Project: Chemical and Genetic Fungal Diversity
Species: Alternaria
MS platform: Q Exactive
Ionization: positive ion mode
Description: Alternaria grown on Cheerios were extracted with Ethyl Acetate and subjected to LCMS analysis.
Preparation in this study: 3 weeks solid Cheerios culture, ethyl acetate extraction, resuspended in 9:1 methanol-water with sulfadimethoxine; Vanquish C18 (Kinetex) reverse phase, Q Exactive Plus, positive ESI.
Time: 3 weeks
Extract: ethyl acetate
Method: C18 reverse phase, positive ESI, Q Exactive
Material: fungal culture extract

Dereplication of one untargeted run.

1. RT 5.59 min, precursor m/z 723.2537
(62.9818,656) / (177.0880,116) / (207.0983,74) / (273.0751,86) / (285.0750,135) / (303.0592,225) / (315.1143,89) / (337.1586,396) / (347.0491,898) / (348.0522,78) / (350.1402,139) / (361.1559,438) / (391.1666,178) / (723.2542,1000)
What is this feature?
Unknown.

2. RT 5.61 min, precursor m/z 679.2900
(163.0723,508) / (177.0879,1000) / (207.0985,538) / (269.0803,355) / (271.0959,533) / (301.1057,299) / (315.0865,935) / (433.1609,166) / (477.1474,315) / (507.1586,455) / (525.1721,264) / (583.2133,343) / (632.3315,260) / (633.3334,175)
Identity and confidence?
Unknown.

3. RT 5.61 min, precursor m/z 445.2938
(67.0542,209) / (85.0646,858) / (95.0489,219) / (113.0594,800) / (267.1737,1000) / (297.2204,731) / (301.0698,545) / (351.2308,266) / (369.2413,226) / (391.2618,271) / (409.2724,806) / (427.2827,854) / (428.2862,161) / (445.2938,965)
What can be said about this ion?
Composition C27H41O5+; not identified further.
Fragment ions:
  67.0542 C5H7+
  85.0646 C5H9O+
  95.0489 C6H7O+
  113.0594 C6H9O2+
  267.1737 C19H23O+
  297.2204 C21H29O+
  351.2308 C24H31O2+
  369.2413 C24H33O3+
  391.2618 C27H35O2+
  409.2724 C27H37O3+
  427.2827 C27H39O4+
  445.2938 precursor

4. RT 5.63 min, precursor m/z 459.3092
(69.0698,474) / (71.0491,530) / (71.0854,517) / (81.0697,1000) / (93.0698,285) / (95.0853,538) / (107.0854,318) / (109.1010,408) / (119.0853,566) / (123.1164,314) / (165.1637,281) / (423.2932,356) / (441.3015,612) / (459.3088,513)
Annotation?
Composition C28H43O5+; not identified further.
Fragment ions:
  69.0698 C5H9+
  71.0491 C4H7O+
  71.0854 C5H11+
  81.0697 C6H9+
  93.0698 C7H9+
  95.0853 C7H11+
  107.0854 C8H11+
  109.1010 C8H13+
  119.0853 C9H11+
  123.1164 C9H15+
  165.1637 C12H21+
  459.3088 precursor

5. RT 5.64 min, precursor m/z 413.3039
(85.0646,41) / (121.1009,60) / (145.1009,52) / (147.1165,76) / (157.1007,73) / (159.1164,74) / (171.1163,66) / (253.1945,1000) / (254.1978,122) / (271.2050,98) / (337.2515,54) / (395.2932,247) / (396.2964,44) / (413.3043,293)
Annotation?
Composition C27H41O3+; not identified further. Likely class: Steroids and steroid derivatives.
Fragment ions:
  85.0646 C5H9O+
  145.1009 C11H13+
  147.1165 C11H15+
  157.1007 C12H13+
  159.1164 C12H15+
  171.1163 C13H15+
  253.1945 C19H25+
  271.2050 C19H27O+
  337.2515 C24H33O+
  395.2932 C27H39O2+
  413.3043 precursor

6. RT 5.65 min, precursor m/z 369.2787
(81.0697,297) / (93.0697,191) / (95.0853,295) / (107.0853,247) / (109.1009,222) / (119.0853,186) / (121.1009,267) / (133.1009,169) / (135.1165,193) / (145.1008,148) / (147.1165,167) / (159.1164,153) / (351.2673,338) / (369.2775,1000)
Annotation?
Composition C25H37O2+; not identified further.
Fragment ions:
  81.0697 C6H9+
  93.0697 C7H9+
  95.0853 C7H11+
  107.0853 C8H11+
  109.1009 C8H13+
  119.0853 C9H11+
  133.1009 C10H13+
  135.1165 C10H15+
  145.1008 C11H13+
  147.1165 C11H15+
  159.1164 C12H15+
  351.2673 C25H35O+
  369.2775 precursor

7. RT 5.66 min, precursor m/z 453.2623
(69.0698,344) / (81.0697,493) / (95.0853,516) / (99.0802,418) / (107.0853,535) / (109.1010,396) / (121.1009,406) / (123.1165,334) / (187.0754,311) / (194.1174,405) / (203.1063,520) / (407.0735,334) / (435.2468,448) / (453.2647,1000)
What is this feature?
Composition C28H37O5+; not identified further.
Fragment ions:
  69.0698 C5H9+
  81.0697 C6H9+
  95.0853 C7H11+
  99.0802 C6H11O+
  107.0853 C8H11+
  109.1010 C8H13+
  123.1165 C9H15+
  187.0754 C12H11O2+
  203.1063 C13H15O2+
  453.2647 precursor

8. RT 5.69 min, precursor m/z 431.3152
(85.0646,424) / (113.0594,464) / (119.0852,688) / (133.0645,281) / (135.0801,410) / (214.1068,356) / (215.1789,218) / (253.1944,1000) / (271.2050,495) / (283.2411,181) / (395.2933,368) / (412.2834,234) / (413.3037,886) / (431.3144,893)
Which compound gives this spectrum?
Composition C27H43O4+; not identified further.
Fragment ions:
  85.0646 C5H9O+
  113.0594 C6H9O2+
  119.0852 C9H11+
  133.0645 C9H9O+
  135.0801 C9H11O+
  215.1789 C16H23+
  253.1944 C19H25+
  271.2050 C19H27O+
  283.2411 C21H31+
  395.2933 C27H39O2+
  413.3037 C27H41O3+
  431.3144 precursor

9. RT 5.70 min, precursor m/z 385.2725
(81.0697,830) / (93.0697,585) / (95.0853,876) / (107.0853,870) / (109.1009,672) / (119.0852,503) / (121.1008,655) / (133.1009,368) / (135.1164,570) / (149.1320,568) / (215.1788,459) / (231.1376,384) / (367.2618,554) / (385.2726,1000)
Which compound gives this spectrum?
C25H38O4, seen as [M+H-H2O]+. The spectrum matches terpestacin, C1(O)CCC(C)=CCCC(C)=CCC2(C)C(=O)C(O)=C(C(C)CO)C2CC=C1C (MSI level 2). Class: Organic oxygen compounds > Organooxygen compounds.
Fragment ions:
  81.0697 C6H9+
  93.0697 C7H9+
  95.0853 C7H11+
  107.0853 C8H11+
  109.1009 C8H13+
  119.0852 C9H11+
  133.1009 C10H13+
  135.1164 C10H15+
  149.1320 C11H17+
  215.1788 C16H23+
  231.1376 C15H19O2+
  367.2618 C25H35O2+
  385.2726 precursor

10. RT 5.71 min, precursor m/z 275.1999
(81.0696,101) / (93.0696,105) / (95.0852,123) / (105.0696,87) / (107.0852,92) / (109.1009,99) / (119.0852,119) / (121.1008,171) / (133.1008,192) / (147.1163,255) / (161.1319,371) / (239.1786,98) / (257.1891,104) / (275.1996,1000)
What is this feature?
Composition C18H27O2+; not identified further. Likely class: Fatty Acyls.
Fragment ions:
  81.0696 C6H9+
  93.0696 C7H9+
  95.0852 C7H11+
  105.0696 C8H9+
  107.0852 C8H11+
  109.1009 C8H13+
  119.0852 C9H11+
  133.1008 C10H13+
  147.1163 C11H15+
  161.1319 C12H17+
  239.1786 C18H23+
  257.1891 C18H25O+
  275.1996 precursor

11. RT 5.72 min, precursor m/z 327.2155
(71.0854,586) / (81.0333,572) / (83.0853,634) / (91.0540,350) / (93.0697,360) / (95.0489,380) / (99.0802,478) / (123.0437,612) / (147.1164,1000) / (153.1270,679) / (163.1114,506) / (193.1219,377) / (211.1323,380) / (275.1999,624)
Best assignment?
Best ion formula, uncertain: C18H31O5+.
Fragment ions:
  71.0854 C5H11+
  81.0333 C5H5O+
  83.0853 C6H11+
  91.0540 C7H7+
  93.0697 C7H9+
  95.0489 C6H7O+
  99.0802 C6H11O+
  123.0437 C7H7O2+
  147.1164 C11H15+
  153.1270 C10H17O+
  163.1114 C11H15O+
  193.1219 C12H17O2+
  211.1323 C12H19O3+

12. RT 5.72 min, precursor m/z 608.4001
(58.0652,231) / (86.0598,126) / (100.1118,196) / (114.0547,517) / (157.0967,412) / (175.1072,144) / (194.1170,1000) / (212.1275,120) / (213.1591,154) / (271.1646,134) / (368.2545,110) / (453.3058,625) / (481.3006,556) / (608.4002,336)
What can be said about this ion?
Composition C31H54N5O7+; not identified further. Likely class: Peptidomimetics.
Fragment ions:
  58.0652 C3H8N+
  86.0598 C4H8NO+
  100.1118 C6H14N+
  114.0547 C5H8NO2+
  157.0967 C7H13N2O2+
  175.1072 C7H15N2O3+
  194.1170 C11H16NO2+
  212.1275 C11H18NO3+
  213.1591 C11H21N2O2+
  271.1646 C13H23N2O4+
  368.2545 C19H34N3O4+
  453.3058 C23H41N4O5+
  481.3006 C24H41N4O6+
  608.4002 precursor

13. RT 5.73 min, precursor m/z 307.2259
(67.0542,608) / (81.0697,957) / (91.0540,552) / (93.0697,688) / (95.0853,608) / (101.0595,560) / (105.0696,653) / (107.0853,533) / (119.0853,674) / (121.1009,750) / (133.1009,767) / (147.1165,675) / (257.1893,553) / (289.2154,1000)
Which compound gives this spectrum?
Composition C19H31O3+; not identified further.
Fragment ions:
  67.0542 C5H7+
  81.0697 C6H9+
  91.0540 C7H7+
  93.0697 C7H9+
  95.0853 C7H11+
  101.0595 C5H9O2+
  105.0696 C8H9+
  107.0853 C8H11+
  119.0853 C9H11+
  133.1009 C10H13+
  147.1165 C11H15+
  257.1893 C18H25O+
  289.2154 C19H29O2+

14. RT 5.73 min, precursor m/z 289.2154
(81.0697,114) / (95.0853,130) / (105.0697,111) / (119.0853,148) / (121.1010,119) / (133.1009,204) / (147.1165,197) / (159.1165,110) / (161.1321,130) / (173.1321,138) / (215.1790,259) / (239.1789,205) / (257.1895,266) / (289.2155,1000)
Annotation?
Composition C19H29O2+; not identified further. Co-elutes with 13, which gives this ion as a fragment: possibly formed in the source.
Fragment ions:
  81.0697 C6H9+
  95.0853 C7H11+
  105.0697 C8H9+
  119.0853 C9H11+
  133.1009 C10H13+
  147.1165 C11H15+
  159.1165 C12H15+
  161.1321 C12H17+
  173.1321 C13H17+
  215.1790 C16H23+
  239.1789 C18H23+
  257.1895 C18H25O+
  289.2155 precursor

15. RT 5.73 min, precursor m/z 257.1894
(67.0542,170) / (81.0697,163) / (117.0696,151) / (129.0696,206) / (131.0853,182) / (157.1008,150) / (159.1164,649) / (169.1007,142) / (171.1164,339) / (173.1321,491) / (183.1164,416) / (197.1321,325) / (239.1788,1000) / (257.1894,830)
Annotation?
Composition C18H25O+; not identified further. May be an in-source fragment of 13.
Fragment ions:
  67.0542 C5H7+
  81.0697 C6H9+
  117.0696 C9H9+
  129.0696 C10H9+
  131.0853 C10H11+
  157.1008 C12H13+
  159.1164 C12H15+
  169.1007 C13H13+
  171.1164 C13H15+
  173.1321 C13H17+
  183.1164 C14H15+
  197.1321 C15H17+
  239.1788 C18H23+
  257.1894 precursor

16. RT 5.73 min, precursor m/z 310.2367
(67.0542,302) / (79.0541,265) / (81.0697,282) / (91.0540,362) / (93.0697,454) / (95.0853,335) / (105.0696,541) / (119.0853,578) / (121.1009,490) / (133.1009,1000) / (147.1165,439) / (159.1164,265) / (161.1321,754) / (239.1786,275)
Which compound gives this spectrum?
Composition C18H32NO3+; not identified further.
Fragment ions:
  67.0542 C5H7+
  79.0541 C6H7+
  81.0697 C6H9+
  91.0540 C7H7+
  93.0697 C7H9+
  95.0853 C7H11+
  105.0696 C8H9+
  119.0853 C9H11+
  133.1009 C10H13+
  147.1165 C11H15+
  159.1164 C12H15+
  161.1321 C12H17+
  239.1786 C18H23+

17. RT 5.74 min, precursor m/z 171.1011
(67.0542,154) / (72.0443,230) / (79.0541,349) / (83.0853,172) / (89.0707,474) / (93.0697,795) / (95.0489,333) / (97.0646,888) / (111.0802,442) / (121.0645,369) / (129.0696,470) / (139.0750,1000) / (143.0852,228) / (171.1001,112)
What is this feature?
Composition C9H15O3+; not identified further.
Fragment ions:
  67.0542 C5H7+
  79.0541 C6H7+
  83.0853 C6H11+
  93.0697 C7H9+
  95.0489 C6H7O+
  97.0646 C6H9O+
  111.0802 C7H11O+
  121.0645 C8H9O+
  139.0750 C8H11O2+
  171.1001 precursor

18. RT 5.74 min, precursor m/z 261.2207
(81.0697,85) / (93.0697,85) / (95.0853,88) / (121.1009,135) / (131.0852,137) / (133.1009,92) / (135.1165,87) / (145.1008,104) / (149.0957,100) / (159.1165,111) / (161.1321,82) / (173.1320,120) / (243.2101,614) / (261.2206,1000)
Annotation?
Composition C18H29O+; not identified further. Likely class: Fatty Acyls.
Fragment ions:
  81.0697 C6H9+
  93.0697 C7H9+
  95.0853 C7H11+
  131.0852 C10H11+
  133.1009 C10H13+
  135.1165 C10H15+
  145.1008 C11H13+
  149.0957 C10H13O+
  159.1165 C12H15+
  161.1321 C12H17+
  173.1320 C13H17+
  243.2101 C18H27+
  261.2206 precursor

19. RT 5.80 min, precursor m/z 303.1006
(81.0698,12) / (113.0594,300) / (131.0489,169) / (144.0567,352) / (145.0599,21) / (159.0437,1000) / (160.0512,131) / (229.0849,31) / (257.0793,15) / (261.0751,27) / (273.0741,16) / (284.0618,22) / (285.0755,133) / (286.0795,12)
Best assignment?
Composition C20H15O3+; not identified further.
Fragment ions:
  131.0489 C9H7O+
  144.0567 C10H8O+•
  159.0437 C10H7O2+
  160.0512 C10H8O2+•

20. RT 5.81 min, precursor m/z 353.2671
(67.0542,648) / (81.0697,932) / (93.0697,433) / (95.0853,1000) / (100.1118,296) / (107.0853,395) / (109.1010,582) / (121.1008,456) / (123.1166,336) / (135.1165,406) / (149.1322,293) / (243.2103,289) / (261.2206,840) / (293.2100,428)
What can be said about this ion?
[M+H]+ of MG 18:3, C21H36O4.
Fragment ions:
  67.0542 C5H7+
  81.0697 C6H9+
  93.0697 C7H9+
  95.0853 C7H11+
  107.0853 C8H11+
  109.1010 C8H13+
  123.1166 C9H15+
  135.1165 C10H15+
  149.1322 C11H17+
  243.2103 C18H27+
  261.2206 C18H29O+
  293.2100 C18H29O3+

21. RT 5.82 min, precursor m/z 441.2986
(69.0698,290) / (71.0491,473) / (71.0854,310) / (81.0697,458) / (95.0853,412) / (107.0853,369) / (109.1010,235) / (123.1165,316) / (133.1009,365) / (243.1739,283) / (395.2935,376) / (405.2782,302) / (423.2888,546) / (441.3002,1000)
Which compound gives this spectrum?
Composition C28H41O4+; not identified further.
Fragment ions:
  69.0698 C5H9+
  71.0491 C4H7O+
  71.0854 C5H11+
  81.0697 C6H9+
  95.0853 C7H11+
  107.0853 C8H11+
  109.1010 C8H13+
  123.1165 C9H15+
  133.1009 C10H13+
  243.1739 C17H23O+
  395.2935 C27H39O2+
  405.2782 C28H37O2+
  423.2888 C28H39O3+
  441.3002 precursor

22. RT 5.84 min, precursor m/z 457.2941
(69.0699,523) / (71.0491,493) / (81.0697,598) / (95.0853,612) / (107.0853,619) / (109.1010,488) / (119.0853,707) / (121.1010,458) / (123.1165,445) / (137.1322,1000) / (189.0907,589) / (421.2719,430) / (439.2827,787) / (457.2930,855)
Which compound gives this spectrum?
Composition C28H41O5+; not identified further.
Fragment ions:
  69.0699 C5H9+
  71.0491 C4H7O+
  81.0697 C6H9+
  95.0853 C7H11+
  107.0853 C8H11+
  109.1010 C8H13+
  119.0853 C9H11+
  123.1165 C9H15+
  137.1322 C10H17+
  189.0907 C12H13O2+
  421.2719 C28H37O3+
  439.2827 C28H39O4+
  457.2930 precursor

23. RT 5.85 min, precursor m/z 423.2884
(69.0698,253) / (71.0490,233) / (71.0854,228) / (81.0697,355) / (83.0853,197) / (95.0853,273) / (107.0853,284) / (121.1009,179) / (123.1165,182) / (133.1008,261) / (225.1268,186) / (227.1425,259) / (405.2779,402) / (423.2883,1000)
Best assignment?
Composition C28H39O3+; not identified further.
Fragment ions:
  69.0698 C5H9+
  71.0490 C4H7O+
  71.0854 C5H11+
  81.0697 C6H9+
  83.0853 C6H11+
  95.0853 C7H11+
  107.0853 C8H11+
  123.1165 C9H15+
  133.1008 C10H13+
  225.1268 C16H17O+
  227.1425 C16H19O+
  405.2779 C28H37O2+
  423.2883 precursor

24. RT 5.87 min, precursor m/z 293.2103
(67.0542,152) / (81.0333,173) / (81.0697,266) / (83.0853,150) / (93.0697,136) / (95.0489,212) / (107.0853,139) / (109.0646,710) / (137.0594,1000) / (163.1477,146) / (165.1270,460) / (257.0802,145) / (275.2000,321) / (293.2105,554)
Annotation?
Composition C18H29O3+; not identified further. Possibly formed in the source. Co-elutes with 20, which gives this ion as a fragment: possibly formed in the source.
Fragment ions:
  67.0542 C5H7+
  81.0333 C5H5O+
  81.0697 C6H9+
  83.0853 C6H11+
  93.0697 C7H9+
  95.0489 C6H7O+
  107.0853 C8H11+
  109.0646 C7H9O+
  137.0594 C8H9O2+
  163.1477 C12H19+
  165.1270 C11H17O+
  275.2000 C18H27O2+
  293.2105 precursor

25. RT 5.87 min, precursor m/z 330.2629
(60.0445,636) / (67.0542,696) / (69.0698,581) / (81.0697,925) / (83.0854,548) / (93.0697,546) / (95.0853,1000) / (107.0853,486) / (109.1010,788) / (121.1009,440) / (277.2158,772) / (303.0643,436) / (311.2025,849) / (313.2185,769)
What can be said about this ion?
Composition C18H36NO4+; not identified further.
Fragment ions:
  67.0542 C5H7+
  69.0698 C5H9+
  81.0697 C6H9+
  83.0854 C6H11+
  93.0697 C7H9+
  95.0853 C7H11+
  107.0853 C8H11+
  109.1010 C8H13+
  277.2158 C18H29O2+

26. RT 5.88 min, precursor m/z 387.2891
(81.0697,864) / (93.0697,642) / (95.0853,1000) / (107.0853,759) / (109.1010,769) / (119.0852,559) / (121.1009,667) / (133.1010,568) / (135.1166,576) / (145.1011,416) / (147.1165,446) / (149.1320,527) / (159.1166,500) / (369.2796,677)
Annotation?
Composition C25H39O3+; not identified further. Likely class: Prenol lipids.
Fragment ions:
  81.0697 C6H9+
  93.0697 C7H9+
  95.0853 C7H11+
  107.0853 C8H11+
  109.1010 C8H13+
  119.0852 C9H11+
  133.1010 C10H13+
  135.1166 C10H15+
  145.1011 C11H13+
  147.1165 C11H15+
  149.1320 C11H17+
  159.1166 C12H15+

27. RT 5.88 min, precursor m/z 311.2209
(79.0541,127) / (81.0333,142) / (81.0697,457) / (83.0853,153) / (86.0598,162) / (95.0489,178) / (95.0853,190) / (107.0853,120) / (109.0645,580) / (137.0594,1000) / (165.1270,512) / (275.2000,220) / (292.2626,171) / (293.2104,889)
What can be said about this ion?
Composition C18H31O4+; not identified further.
Fragment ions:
  79.0541 C6H7+
  81.0333 C5H5O+
  81.0697 C6H9+
  83.0853 C6H11+
  95.0489 C6H7O+
  95.0853 C7H11+
  107.0853 C8H11+
  109.0645 C7H9O+
  137.0594 C8H9O2+
  165.1270 C11H17O+
  275.2000 C18H27O2+
  293.2104 C18H29O3+

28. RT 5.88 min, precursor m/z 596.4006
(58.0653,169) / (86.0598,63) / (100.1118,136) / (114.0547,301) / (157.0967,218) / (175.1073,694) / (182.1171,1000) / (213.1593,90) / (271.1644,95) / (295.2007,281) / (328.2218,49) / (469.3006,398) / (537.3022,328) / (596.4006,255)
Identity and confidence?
C30H54N5O7+; most likely C30H53N5O7 as [M+H]+. No structure assigned. Likely class: Peptidomimetics.
Fragment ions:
  58.0653 C3H8N+
  86.0598 C4H8NO+
  100.1118 C6H14N+
  114.0547 C5H8NO2+
  157.0967 C7H13N2O2+
  175.1073 C7H15N2O3+
  182.1171 C10H16NO2+
  213.1593 C11H21N2O2+
  271.1644 C13H23N2O4+
  295.2007 C16H27N2O3+
  328.2218 C16H30N3O4+
  469.3006 C23H41N4O6+
  596.4006 precursor

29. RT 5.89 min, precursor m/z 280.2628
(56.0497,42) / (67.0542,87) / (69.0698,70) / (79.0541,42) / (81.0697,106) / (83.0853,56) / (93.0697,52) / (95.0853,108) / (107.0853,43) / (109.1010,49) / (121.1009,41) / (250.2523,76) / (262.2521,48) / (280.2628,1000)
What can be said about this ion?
Composition C18H34NO+; not identified further.
Fragment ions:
  56.0497 C3H6N+
  67.0542 C5H7+
  69.0698 C5H9+
  79.0541 C6H7+
  81.0697 C6H9+
  83.0853 C6H11+
  93.0697 C7H9+
  95.0853 C7H11+
  107.0853 C8H11+
  109.1010 C8H13+
  250.2523 C17H32N+
  262.2521 C18H32N+
  280.2628 precursor

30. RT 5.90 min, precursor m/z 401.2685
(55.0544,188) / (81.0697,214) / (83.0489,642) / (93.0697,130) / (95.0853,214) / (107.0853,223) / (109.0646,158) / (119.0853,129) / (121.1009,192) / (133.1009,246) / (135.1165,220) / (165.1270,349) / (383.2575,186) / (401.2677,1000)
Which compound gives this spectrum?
C25H37O4+; most likely C25H36O4 as [M+H]+. No structure assigned. Likely class: Prenol lipids.
Fragment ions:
  55.0544 C4H7+
  81.0697 C6H9+
  83.0489 C5H7O+
  93.0697 C7H9+
  95.0853 C7H11+
  107.0853 C8H11+
  109.0646 C7H9O+
  119.0853 C9H11+
  133.1009 C10H13+
  135.1165 C10H15+
  165.1270 C11H17O+
  383.2575 C25H35O3+
  401.2677 precursor

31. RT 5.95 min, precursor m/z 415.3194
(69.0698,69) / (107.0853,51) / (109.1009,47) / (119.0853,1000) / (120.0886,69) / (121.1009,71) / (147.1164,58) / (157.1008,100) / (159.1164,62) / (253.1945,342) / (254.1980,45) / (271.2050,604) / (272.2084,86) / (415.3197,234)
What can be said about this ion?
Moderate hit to diosgenin, CC1CCC2(OC1)OC1CC3C4CC=C5CC(O)CCC5(C)C4CCC3(C)C1C2C; C27H42O3 as [M+H]+. The formula is firmer than the structure. (Lipids and lipid-like molecules > Prenol lipids).
Fragment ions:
  107.0853 C8H11+
  109.1009 C8H13+
  119.0853 C9H11+
  147.1164 C11H15+
  157.1008 C12H13+
  159.1164 C12H15+
  253.1945 C19H25+
  271.2050 C19H27O+
  415.3197 precursor

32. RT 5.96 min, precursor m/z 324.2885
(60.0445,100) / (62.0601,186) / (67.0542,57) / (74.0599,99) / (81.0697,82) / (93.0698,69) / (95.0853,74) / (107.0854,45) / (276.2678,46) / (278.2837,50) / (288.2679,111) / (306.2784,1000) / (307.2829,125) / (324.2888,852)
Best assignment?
Composition C20H38NO2+; not identified further.
Fragment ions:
  60.0445 C2H6NO+
  62.0601 C2H8NO+
  67.0542 C5H7+
  74.0599 C3H8NO+
  81.0697 C6H9+
  93.0698 C7H9+
  95.0853 C7H11+
  107.0854 C8H11+
  276.2678 C19H34N+
  278.2837 C19H36N+
  288.2679 C20H34N+
  306.2784 C20H36NO+
  324.2888 precursor

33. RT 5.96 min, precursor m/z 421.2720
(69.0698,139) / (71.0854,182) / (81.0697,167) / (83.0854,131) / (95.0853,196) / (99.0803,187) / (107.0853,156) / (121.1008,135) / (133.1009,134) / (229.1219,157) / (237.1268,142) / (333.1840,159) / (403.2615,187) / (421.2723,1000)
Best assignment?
Composition C28H37O3+; not identified further.
Fragment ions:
  69.0698 C5H9+
  71.0854 C5H11+
  81.0697 C6H9+
  83.0854 C6H11+
  95.0853 C7H11+
  99.0803 C6H11O+
  107.0853 C8H11+
  133.1009 C10H13+
  229.1219 C15H17O2+
  237.1268 C17H17O+
  333.1840 C23H25O2+
  403.2615 C28H35O2+
  421.2723 precursor
